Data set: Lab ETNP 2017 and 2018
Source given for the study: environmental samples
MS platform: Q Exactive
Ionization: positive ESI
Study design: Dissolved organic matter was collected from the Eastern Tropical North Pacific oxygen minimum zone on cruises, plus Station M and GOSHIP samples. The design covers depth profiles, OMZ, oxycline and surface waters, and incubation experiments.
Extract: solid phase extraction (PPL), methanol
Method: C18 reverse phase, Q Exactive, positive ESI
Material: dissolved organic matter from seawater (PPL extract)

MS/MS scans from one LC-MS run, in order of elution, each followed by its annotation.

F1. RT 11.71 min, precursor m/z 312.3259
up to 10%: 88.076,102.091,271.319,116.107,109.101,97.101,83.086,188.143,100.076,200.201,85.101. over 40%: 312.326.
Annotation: Ion C20H42NO+, likely [M+H]+ of C20H41NO; structure open. Confidence 0.95.
Chance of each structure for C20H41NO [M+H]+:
Icosanamide, CCCCCCCCCCCCCCCCCCCC(N)=O 0.14
N-octadecylacetamide, CCCCCCCCCCCCCCCCCCNC(C)=O 0.04
something else 0.82
Fragment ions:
m/z 83.086 C6H11+
m/z 85.101 C6H13+
m/z 88.076 C4H10NO+
m/z 97.101 C7H13+
m/z 100.076 C5H10NO+
m/z 102.091 C5H12NO+
m/z 109.101 C8H13+
m/z 116.107 C6H14NO+
m/z 200.201 C12H26NO+
m/z 312.326 precursor

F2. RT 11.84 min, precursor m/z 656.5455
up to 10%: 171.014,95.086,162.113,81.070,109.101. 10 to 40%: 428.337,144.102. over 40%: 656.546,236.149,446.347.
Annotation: [M+H]+ of DGTS 28:0, C38H73NO7 (rule-based lipid annotation). Sum composition; the individual chains are not resolved.
Fragment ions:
m/z 95.086 C7H11+
m/z 144.102 C7H14NO2+
m/z 162.113 C7H16NO3+
m/z 236.149 C10H22NO5+
m/z 428.337 C24H46NO5+
m/z 446.347 C24H48NO6+
m/z 656.546 precursor

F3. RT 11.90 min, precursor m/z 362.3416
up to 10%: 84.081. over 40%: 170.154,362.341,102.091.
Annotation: Best ion formula, uncertain: C24H44NO+. Confidence 0.68.
Fragment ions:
m/z 170.154 C10H20NO+
m/z 362.341 precursor

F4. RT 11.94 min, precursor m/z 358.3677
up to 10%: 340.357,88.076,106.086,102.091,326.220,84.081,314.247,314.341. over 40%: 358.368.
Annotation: Composition C22H48NO2+; not identified further. Confidence 1.00.
Fragment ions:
m/z 314.341 C20H44NO+ loss of C2H4O
m/z 340.357 C22H46NO+ loss of H2O
m/z 358.368 precursor

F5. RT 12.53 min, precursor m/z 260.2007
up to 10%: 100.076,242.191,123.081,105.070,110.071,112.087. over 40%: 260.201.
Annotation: Composition C17H26NO+; not identified further. Confidence 0.99.
Fragment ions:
m/z 100.076 C5H10NO+
m/z 105.070 C8H9+
m/z 123.081 C8H11O+
m/z 242.191 C17H24N+ loss of H2O
m/z 260.201 precursor

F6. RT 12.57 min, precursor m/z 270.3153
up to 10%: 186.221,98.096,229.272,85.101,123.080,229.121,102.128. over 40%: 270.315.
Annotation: Composition C18H40N+; not identified further. Likely class: Organonitrogen compounds. Confidence 0.99.
Fragment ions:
m/z 85.101 C6H13+
m/z 102.128 C6H16N+
m/z 186.221 C12H28N+ loss of C6H12
m/z 270.315 precursor

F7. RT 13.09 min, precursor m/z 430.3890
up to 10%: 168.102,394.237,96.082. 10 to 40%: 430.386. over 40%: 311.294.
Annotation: Composition C25H52NO4+; not identified further. Confidence 0.93.
Chance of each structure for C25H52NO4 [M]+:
bis(2-hydroxyethyl)-methyl-(2-octadecanoyloxyethyl)azanium, CCCCCCCCCCCCCCCCCC(=O)OCC[N+](C)(CCO)CCO 0.36
something else 0.64
Fragment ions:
m/z 168.102 C9H14NO2+
m/z 311.294 C20H39O2+
m/z 430.386 precursor

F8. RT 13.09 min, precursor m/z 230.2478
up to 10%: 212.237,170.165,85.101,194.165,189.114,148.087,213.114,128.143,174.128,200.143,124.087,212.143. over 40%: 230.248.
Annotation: Ion C14H32NO+, likely [M+H]+ of C14H31NO; structure open. Confidence 0.93.
Fragment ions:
m/z 85.101 C6H13+
m/z 128.143 C8H18N+
m/z 212.237 C14H30N+ loss of H2O
m/z 230.248 precursor
